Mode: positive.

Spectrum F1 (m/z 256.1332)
mz: 81.0700, int: 2 | mz: 91.0544, int: 24 = C7H7+ | mz: 93.0574, int: 2 | mz: 93.0700, int: 2 | mz: 105.0337, int: 100 = C7H5O+ | mz: 109.1015, int: 2 | mz: 117.0701, int: 51 = C9H9+ | mz: 118.0652, int: 6 | mz: 121.1019, int: 2 | mz: 122.0600, int: 2 = C7H8NO+ | mz: 130.0654, int: 19 | mz: 131.0733, int: 5 | mz: 132.0810, int: 2 | mz: 134.0966, int: 23 = C9H12N+ | mz: 144.0810, int: 13 | mz: 145.0894, int: 2 | mz: 165.0914, int: 2 | mz: 175.1119, int: 2 | mz: 178.0963, int: 2 | mz: 179.1077, int: 2 | mz: 193.1221, int: 2 | mz: 221.1173, int: 5 | mz: 221.1535, int: 2 | mz: 224.1268, int: 2 | mz: 238.1230, int: 15 = C16H16NO+ (H2O lost) | mz: 239.1066, int: 5 = C16H15O2+ (NH3 lost) | mz: 239.1279, int: 6 | mz: 256.1343, int: 15 = C16H18NO2+ precursor
Interpretation: Level 3: C16H17NO2 | [M+H]+ | N-Benzoyl-L-phenylalaninol or isomer | O=C(NC(CO)Cc1ccccc1)c1ccccc1. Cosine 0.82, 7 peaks. RT 409 s.

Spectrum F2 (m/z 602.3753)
mz: 81.0702, int: 12 = C6H9+ | mz: 83.0859, int: 3 | mz: 87.0443, int: 16 = C4H7O2+ | mz: 89.0599, int: 100 = C4H9O2+ | mz: 99.0443, int: 93 = C5H7O2+ | mz: 99.0807, int: 24 = C6H11O+ | mz: 107.0705, int: 2 | mz: 117.0548, int: 5 = C5H9O3+ | mz: 131.0707, int: 4 = C6H11O3+ | mz: 133.0862, int: 72 = C6H13O3+ | mz: 143.0703, int: 3 | mz: 143.1070, int: 7 = C8H15O2+ | mz: 151.0972, int: 2 | mz: 175.0968, int: 2 | mz: 177.1125, int: 17 = C8H17O4+ | mz: 187.1332, int: 6 = C10H19O3+ | mz: 195.1232, int: 3 | mz: 215.1294, int: 2 | mz: 231.1239, int: 3 | mz: 231.1593, int: 5 = C12H23O4+ | mz: 239.1492, int: 4 | mz: 259.1548, int: 3 | mz: 303.1805, int: 11 = C15H27O6+ | mz: 347.2075, int: 7 | mz: 391.2340, int: 6 | mz: 435.2606, int: 4 | mz: 447.3484, int: 3 | mz: 585.3502, int: 8 = C27H53O13+ (NH3 lost)
Interpretation: Likely formula C27H52O13 ([M+NH4]+, ion C27H56NO13+). Estimated probability 1.00. RT 400 s.

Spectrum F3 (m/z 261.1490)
mz: 93.0700, int: 3 = C7H9+ | mz: 95.0857, int: 7 = C7H11+ | mz: 119.0859, int: 3 = C9H11+ | mz: 131.0494, int: 45 = C9H7O+ | mz: 131.0856, int: 2 | mz: 137.0599, int: 6 = C8H9O2+ | mz: 137.0964, int: 9 = C9H13O+ | mz: 145.0647, int: 7 = C10H9O+ | mz: 145.1012, int: 3 = C11H13+ | mz: 148.0523, int: 2 | mz: 151.0755, int: 3 = C9H11O2+ | mz: 159.0798, int: 2 | mz: 159.1170, int: 2 | mz: 163.0758, int: 19 = C10H11O2+ (C6H10O lost) | mz: 165.0912, int: 3 = C10H13O2+ (C6H8O lost) | mz: 173.0601, int: 60 = C11H9O2+ (C5H12O lost) | mz: 180.1471, int: 5 | mz: 183.1170, int: 2 | mz: 201.0909, int: 11 = C13H13O2+ (C3H8O lost) | mz: 201.1283, int: 3 = C14H17O+ (C2H4O2 lost) | mz: 203.1066, int: 2 | mz: 205.0864, int: 34 = C12H13O3+ (C4H8 lost) | mz: 211.1124, int: 4 = C15H15O+ (CH6O2 lost) | mz: 215.1439, int: 3 = C15H19O+ (CH2O2 lost) | mz: 243.1019, int: 3 | mz: 243.1381, int: 11 = C16H19O2+ (H2O lost) | mz: 244.1628, int: 5 | mz: 261.1489, int: 100 = C16H21O3+ precursor
Interpretation: Composition C16H21O3+; not identified further. Estimated probability 1.00. RT 403 s.

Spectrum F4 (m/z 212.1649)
mz: 79.0545, int: 22 = C6H7+ | mz: 81.0702, int: 87 = C6H9+ | mz: 83.0494, int: 7 = C5H7O+ | mz: 83.0858, int: 18 = C6H11+ | mz: 85.0650, int: 6 = C5H9O+ | mz: 91.0544, int: 14 = C7H7+ | mz: 93.0701, int: 66 = C7H9+ | mz: 95.0493, int: 5 = C6H7O+ | mz: 95.0857, int: 22 = C7H11+ | mz: 97.0650, int: 17 = C6H9O+ | mz: 99.0805, int: 6 = C6H11O+ | mz: 105.0701, int: 6 = C8H9+ | mz: 107.0858, int: 33 = C8H11+ | mz: 109.1015, int: 4 | mz: 111.0807, int: 13 = C7H11O+ | mz: 117.0701, int: 15 = C9H9+ (C3H13NO2 lost) | mz: 121.1014, int: 28 = C9H13+ (C3H9NO2 lost) | mz: 131.0858, int: 13 = C10H11+ (C2H11NO2 lost) | mz: 133.1014, int: 21 = C10H13+ (C2H9NO2 lost) | mz: 135.0806, int: 4 = C9H11O+ (C3H11NO lost) | mz: 135.1171, int: 29 = C10H15+ (C2H7NO2 lost) | mz: 139.1121, int: 4 | mz: 149.1328, int: 100 = C11H17+ (CH5NO2 lost) | mz: 159.1172, int: 51 = C12H15+ (2 H2O + NH3 lost) | mz: 177.1277, int: 28 = C12H17O+ (H2O + NH3 lost) | mz: 194.1542, int: 4 | mz: 195.1384, int: 33 = C12H19O2+ (NH3 lost) | mz: 212.1649, int: 17 = C12H22NO2+ precursor
Interpretation: Composition C12H22NO2+; not identified further. Estimated probability 1.00. RT 407 s.

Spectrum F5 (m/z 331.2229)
mz: 81.0702, int: 15 = C6H9+ | mz: 89.0709, int: 11 = C3H9N2O+ | mz: 95.0857, int: 21 = C7H11+ | mz: 99.0555, int: 11 = C4H7N2O+ | mz: 100.0395, int: 41 = C4H6NO2+ | mz: 105.0701, int: 5 = C8H9+ | mz: 107.0858, int: 7 = C8H11+ | mz: 117.0661, int: 67 = C4H9N2O2+ | mz: 118.0501, int: 6 = C4H8NO3+ | mz: 119.0856, int: 8 = C9H11+ | mz: 121.1013, int: 5 = C9H13+ | mz: 133.1015, int: 8 = C10H13+ | mz: 135.0764, int: 36 = C4H11N2O3+ | mz: 137.1328, int: 10 = C10H17+ | mz: 142.0501, int: 6 = C6H8NO3+ | mz: 155.0708, int: 9 = C8H11O3+ | mz: 159.0767, int: 15 = C6H11N2O3+ | mz: 161.0574, int: 7 | mz: 161.1331, int: 14 = C12H17+ | mz: 179.1441, int: 12 = C12H19O+ | mz: 196.1695, int: 14 = C12H22NO+ | mz: 214.1802, int: 10 = C12H24NO2+ | mz: 271.1547, int: 46 = C14H23O5+ (C2H8N2 lost) | mz: 295.2015, int: 21 = C16H27N2O3+ (2 H2O lost) | mz: 296.1870, int: 17 = C16H26NO4+ (H2O + NH3 lost) | mz: 313.2124, int: 100 = C16H29N2O4+ (H2O lost) | mz: 314.1967, int: 11 = C16H28NO5+ (NH3 lost) | mz: 331.2223, int: 42 = C16H31N2O5+ precursor
Interpretation: Likely formula C16H30N2O5 ([M+H]+, ion C16H31N2O5+). Estimated probability 0.89. RT 404 s.

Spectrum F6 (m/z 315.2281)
mz: 81.0700, int: 14 = C6H9+ | mz: 93.0701, int: 8 = C7H9+ | mz: 95.0856, int: 23 = C7H11+ | mz: 99.0554, int: 35 = C4H7N2O+ | mz: 101.0711, int: 100 = C4H9N2O+ | mz: 102.0549, int: 10 = C4H8NO2+ | mz: 105.0699, int: 6 = C8H9+ | mz: 109.1012, int: 6 = C8H13+ | mz: 111.0807, int: 14 = C7H11O+ | mz: 119.0810, int: 19 = C4H11N2O2+ | mz: 133.1014, int: 3 | mz: 135.1172, int: 3 | mz: 137.1325, int: 11 = C10H17+ | mz: 144.0654, int: 10 = C6H10NO3+ | mz: 145.0610, int: 27 = C5H9N2O3+ | mz: 153.0914, int: 8 = C9H13O2+ | mz: 161.1329, int: 15 = C12H17+ | mz: 179.1434, int: 14 = C12H19O+ | mz: 181.0866, int: 14 | mz: 196.1702, int: 18 = C12H22NO+ | mz: 208.1701, int: 14 = C13H22NO+ | mz: 214.1808, int: 22 = C12H24NO2+ | mz: 251.2128, int: 5 = C15H27N2O+ (CH2O2 + H2O lost) | mz: 279.2069, int: 16 = C16H27N2O2+ (2 H2O lost) | mz: 280.1911, int: 88 = C16H26NO3+ (H2O + NH3 lost) | mz: 297.2173, int: 86 = C16H29N2O3+ (H2O lost) | mz: 298.2014, int: 50 = C16H28NO4+ (NH3 lost) | mz: 315.2281, int: 71 = C16H31N2O4+ precursor
Interpretation: Likely formula C16H30N2O4 ([M+H]+, ion C16H31N2O4+). Estimated probability 0.79. RT 405 s.
Candidates for C16H30N2O4 [M+H]+, with the chance of each: CCCCCCC=CCC(O)CC(=O)NC(CCN)C(=O)O (in silico), p=17%; not listed, p=83%

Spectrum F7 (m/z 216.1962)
mz: 79.0545, int: 6 = C6H7+ | mz: 81.0702, int: 33 = C6H9+ | mz: 83.0858, int: 51 = C6H11+ | mz: 85.0650, int: 6 = C5H9O+ | mz: 85.1013, int: 4 | mz: 93.0700, int: 16 = C7H9+ | mz: 95.0857, int: 22 = C7H11+ | mz: 97.0649, int: 18 = C6H9O+ | mz: 97.1013, int: 41 = C7H13+ | mz: 100.0758, int: 7 = C5H10NO+ | mz: 107.0857, int: 31 = C8H11+ | mz: 109.1014, int: 10 = C8H13+ | mz: 111.0806, int: 17 = C7H11O+ | mz: 111.1171, int: 4 = C8H15+ | mz: 114.0915, int: 6 = C6H12NO+ | mz: 115.0756, int: 4 | mz: 121.1014, int: 26 = C9H13+ (C3H13NO2 lost) | mz: 123.1170, int: 8 = C9H15+ (C3H11NO2 lost) | mz: 125.0963, int: 16 | mz: 128.1071, int: 3 | mz: 135.1170, int: 9 = C10H15+ (C2H11NO2 lost) | mz: 139.1121, int: 7 = C9H15O+ (C3H11NO lost) | mz: 139.1483, int: 4 = C10H19+ (C2H7NO2 lost) | mz: 163.1484, int: 100 = C12H19+ (2 H2O + NH3 lost) | mz: 181.1590, int: 45 = C12H21O+ (H2O + NH3 lost) | mz: 198.1856, int: 24 = C12H24NO+ (H2O lost) | mz: 199.1689, int: 4 | mz: 216.1963, int: 9 = C12H26NO2+ precursor
Interpretation: Composition C12H26NO2+; not identified further. Estimated probability 1.00. RT 405 s.

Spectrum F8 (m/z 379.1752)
mz: 107.0855, int: 9 = C8H11+ | mz: 113.0598, int: 10 = C6H9O2+ | mz: 121.1012, int: 6 = C9H13+ | mz: 125.0596, int: 9 = C7H9O2+ | mz: 135.0804, int: 6 = C9H11O+ | mz: 143.0848, int: 5 = C11H11+ | mz: 145.1020, int: 6 = C11H13+ | mz: 161.0965, int: 11 = C11H13O+ | mz: 171.1173, int: 10 = C13H15+ | mz: 175.1117, int: 5 = C12H15O+ | mz: 177.0914, int: 5 = C11H13O2+ | mz: 197.1328, int: 6 = C15H17+ | mz: 213.1282, int: 11 = C15H17O+ | mz: 241.1227, int: 11 = C16H17O2+ | mz: 255.1391, int: 12 = C17H19O2+ | mz: 269.1542, int: 6 = C18H21O2+ | mz: 273.1489, int: 10 = C17H21O3+ | mz: 283.1332, int: 11 = C18H19O3+ (C2H8O4 lost) | mz: 287.1643, int: 11 = C18H23O3+ (C2H4O4 lost) | mz: 301.1444, int: 10 = C18H21O4+ (C2H6O3 lost) | mz: 315.1597, int: 14 = C19H23O4+ (CH2O2 + H2O lost) | mz: 319.1542, int: 12 = C18H23O5+ (C2H4O2 lost) | mz: 333.1706, int: 15 = C19H25O5+ (CH2O2 lost) | mz: 343.1544, int: 6 = C20H23O5+ (2 H2O lost) | mz: 347.1487, int: 11 = C19H23O6+ (CH4O lost) | mz: 361.1637, int: 19 = C20H25O6+ (H2O lost) | mz: 361.2025, int: 10 | mz: 379.1739, int: 100 = C20H27O7+ precursor
Interpretation: Likely formula C20H26O7 ([M+H]+, ion C20H27O7+). Estimated probability 0.89. RT 400 s.

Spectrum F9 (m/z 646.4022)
mz: 81.0702, int: 9 = C6H9+ | mz: 83.0857, int: 2 | mz: 87.0443, int: 17 = C4H7O2+ | mz: 89.0599, int: 97 = C4H9O2+ | mz: 99.0443, int: 100 = C5H7O2+ | mz: 99.0806, int: 21 = C6H11O+ | mz: 107.0706, int: 2 | mz: 113.0961, int: 3 | mz: 117.0547, int: 7 = C5H9O3+ | mz: 131.0704, int: 4 = C6H11O3+ | mz: 133.0862, int: 67 = C6H13O3+ | mz: 143.0704, int: 3 | mz: 143.1071, int: 8 = C8H15O2+ | mz: 161.0810, int: 3 | mz: 175.0972, int: 2 | mz: 177.1126, int: 18 = C8H17O4+ | mz: 187.1329, int: 3 | mz: 221.1385, int: 3 | mz: 231.1240, int: 3 | mz: 231.1599, int: 3 | mz: 239.1497, int: 2 | mz: 283.1750, int: 4 | mz: 303.1815, int: 6 = C15H27O6+ | mz: 347.2075, int: 8 = C17H31O7+ | mz: 391.2335, int: 3 | mz: 435.2597, int: 4 | mz: 447.3493, int: 3 | mz: 629.3746, int: 5 = C29H57O14+ (NH3 lost)
Interpretation: Likely formula C29H56O14 ([M+NH4]+, ion C29H60NO14+). Estimated probability 0.98. RT 406 s.
Candidates for C29H56O14 [M+NH4]+, with the chance of each: C#CCOCCOCCOCCOCCOCCOCCOCCOCCOCCOCCOCCOCCOCCO, p=21%; not listed, p=79%

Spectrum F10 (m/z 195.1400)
mz: 79.0545, int: 10 = C6H7+ | mz: 81.0701, int: 11 = C6H9+ | mz: 85.0650, int: 12 = C5H9O+ | mz: 89.0599, int: 12 | mz: 91.0545, int: 11 = C7H7+ | mz: 93.0700, int: 28 = C7H9+ | mz: 95.0492, int: 7 = C6H7O+ | mz: 95.0856, int: 11 = C7H11+ | mz: 107.0857, int: 32 = C8H11+ (C4H8O2 lost) | mz: 109.1013, int: 12 = C8H13+ (C4H6O2 lost) | mz: 111.0807, int: 21 = C7H11O+ (C5H8O lost) | mz: 117.0698, int: 7 = C9H9+ (C3H10O2 lost) | mz: 119.0857, int: 36 = C9H11+ (C3H8O2 lost) | mz: 121.0651, int: 10 = C8H9O+ (C4H10O lost) | mz: 121.1015, int: 75 = C9H13+ (C3H6O2 lost) | mz: 131.0859, int: 4 = C10H11+ (C2H8O2 lost) | mz: 133.1016, int: 4 = C10H13+ (C2H6O2 lost) | mz: 135.0809, int: 19 = C9H11O+ (C3H8O lost) | mz: 135.1171, int: 96 = C10H15+ (C2H4O2 lost) | mz: 137.0964, int: 100 = C9H13O+ (C3H6O lost) | mz: 149.0237, int: 37 | mz: 149.0962, int: 17 = C10H13O+ (C2H6O lost) | mz: 149.1326, int: 24 = C11H17+ (CH2O2 lost) | mz: 153.1281, int: 7 = C10H17O+ (C2H2O lost) | mz: 159.1178, int: 18 = C12H15+ (2 H2O lost) | mz: 177.0913, int: 7 | mz: 177.1276, int: 43 = C12H17O+ (H2O lost) | mz: 195.1384, int: 42 = C12H19O2+ precursor
Interpretation: Composition C12H19O2+; not identified further. Estimated probability 0.92. RT 409 s.

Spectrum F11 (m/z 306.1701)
mz: 93.0699, int: 10 = C7H9+ | mz: 95.0856, int: 2 | mz: 105.0703, int: 4 = C8H9+ | mz: 107.0858, int: 4 | mz: 119.0854, int: 1 | mz: 123.0807, int: 1 | mz: 133.1015, int: 2 | mz: 149.0600, int: 12 = C9H9O2+ | mz: 151.0758, int: 14 = C9H11O2+ | mz: 155.0860, int: 1 | mz: 157.1010, int: 1 | mz: 159.1176, int: 1 | mz: 163.0757, int: 2 | mz: 197.1174, int: 4 | mz: 197.1331, int: 9 = C15H17+ | mz: 199.1483, int: 6 = C15H19+ | mz: 207.1167, int: 1 | mz: 215.1436, int: 13 = C15H19O+ (C2H5NO3 lost) | mz: 225.1287, int: 12 | mz: 227.1436, int: 5 = C16H19O+ (CH5NO3 lost) | mz: 228.1025, int: 1 | mz: 243.1384, int: 24 = C16H19O2+ (CH5NO2 lost) | mz: 246.2234, int: 4 | mz: 253.1234, int: 6 = C17H17O2+ (2 H2O + NH3 lost) | mz: 271.1330, int: 100 = C17H19O3+ (H2O + NH3 lost) | mz: 274.2174, int: 1 | mz: 288.2331, int: 4 | mz: 289.1436, int: 73 = C17H21O4+ (NH3 lost)
Interpretation: Likely formula C17H20O4 ([M+NH4]+, ion C17H24NO4+). Estimated probability 0.96. RT 407 s.

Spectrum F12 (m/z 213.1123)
mz: 83.0857, int: 2 | mz: 93.0700, int: 6 = C7H9+ | mz: 107.0857, int: 6 = C8H11+ | mz: 109.1014, int: 5 = C8H13+ | mz: 111.0444, int: 3 | mz: 111.0806, int: 100 = C7H11O+ | mz: 121.1013, int: 2 | mz: 125.0964, int: 10 = C8H13O+ (C3H4O3 lost) | mz: 135.0807, int: 4 | mz: 137.0964, int: 2 | mz: 139.0757, int: 2 | mz: 149.1326, int: 1 | mz: 153.0913, int: 65 = C9H13O2+ (C2H4O2 lost) | mz: 177.1279, int: 1 | mz: 181.0863, int: 32 = C10H13O3+ (CH4O lost) | mz: 195.1388, int: 1
Interpretation: Composition C11H17O4+; not identified further. Estimated probability 1.00. RT 405 s.

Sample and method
Source given for the study: environmental samples
Mass spectrometer: Q Exactive
Preparation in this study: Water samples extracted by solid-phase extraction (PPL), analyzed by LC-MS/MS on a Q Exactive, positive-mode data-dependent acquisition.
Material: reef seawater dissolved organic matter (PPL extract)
Setting: coral reef, Moorea
Extract: solid-phase extraction (PPL)
Title: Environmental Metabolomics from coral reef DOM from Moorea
